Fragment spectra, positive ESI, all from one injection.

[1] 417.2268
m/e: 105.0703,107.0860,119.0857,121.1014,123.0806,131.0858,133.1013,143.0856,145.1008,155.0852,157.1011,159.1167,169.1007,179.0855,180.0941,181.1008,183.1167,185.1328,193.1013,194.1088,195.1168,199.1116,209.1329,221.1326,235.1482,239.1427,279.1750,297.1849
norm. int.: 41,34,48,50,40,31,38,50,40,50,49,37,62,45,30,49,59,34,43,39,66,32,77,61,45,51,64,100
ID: Composition C24H33O6+; not identified further. Estimated probability 1.00. Energy setting: 27.5.
Peak assignments: 105.0703 C8H9+ | 107.0860 C8H11+ | 119.0857 C9H11+ | 121.1014 C9H13+ | 123.0806 C8H11O+ | 131.0858 C10H11+ | 133.1013 C10H13+ | 143.0856 C11H11+ | 145.1008 C11H13+ | 155.0852 C12H11+ | 157.1011 C12H13+ | 159.1167 C12H15+ | 169.1007 C13H13+ | 179.0855 C14H11+ | 180.0941 C14H12+• | 181.1008 C14H13+ | 183.1167 C14H15+ | 185.1328 C14H17+ | 193.1013 C15H13+ | 194.1088 C15H14+• | 195.1168 C15H15+ | 199.1116 C14H15O+ | 209.1329 C16H17+ | 221.1326 C17H17+ | 235.1482 C18H19+ | 239.1427 C17H19O+ | 279.1750 C20H23O+ | 297.1849 C20H25O2+

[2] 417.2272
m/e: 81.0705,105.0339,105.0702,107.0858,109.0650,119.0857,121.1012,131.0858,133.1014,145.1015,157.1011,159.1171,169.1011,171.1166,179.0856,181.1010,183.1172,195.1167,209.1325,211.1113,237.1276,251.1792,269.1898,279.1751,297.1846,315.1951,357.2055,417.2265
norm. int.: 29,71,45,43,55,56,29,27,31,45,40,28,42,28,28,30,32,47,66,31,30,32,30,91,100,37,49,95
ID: Composition C24H33O6+; not identified further. Estimated probability 1.00. Energy setting: 27.5.
Peak assignments: 81.0705 C6H9+ | 105.0339 C7H5O+ | 105.0702 C8H9+ | 107.0858 C8H11+ | 109.0650 C7H9O+ | 119.0857 C9H11+ | 121.1012 C9H13+ | 131.0858 C10H11+ | 133.1014 C10H13+ | 145.1015 C11H13+ | 157.1011 C12H13+ | 159.1171 C12H15+ | 169.1011 C13H13+ | 171.1166 C13H15+ | 179.0856 C14H11+ | 181.1010 C14H13+ | 183.1172 C14H15+ | 195.1167 C15H15+ | 209.1325 C16H17+ | 211.1113 C15H15O+ | 237.1276 C17H17O+ | 251.1792 C19H23+ | 269.1898 C19H25O+ | 279.1751 C20H23O+ | 297.1846 C20H25O2+ | 315.1951 C20H27O3+ | 357.2055 C22H29O4+ (C2H4O2 lost) | 417.2265 C24H33O6+ (precursor)

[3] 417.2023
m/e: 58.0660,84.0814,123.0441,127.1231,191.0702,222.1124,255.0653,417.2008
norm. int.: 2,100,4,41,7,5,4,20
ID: Not annotated. Energy setting: 27.5.

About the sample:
Study organism: Taxus wallichiana var. chinensis
Mass spectrometer: Q Exactive
Project: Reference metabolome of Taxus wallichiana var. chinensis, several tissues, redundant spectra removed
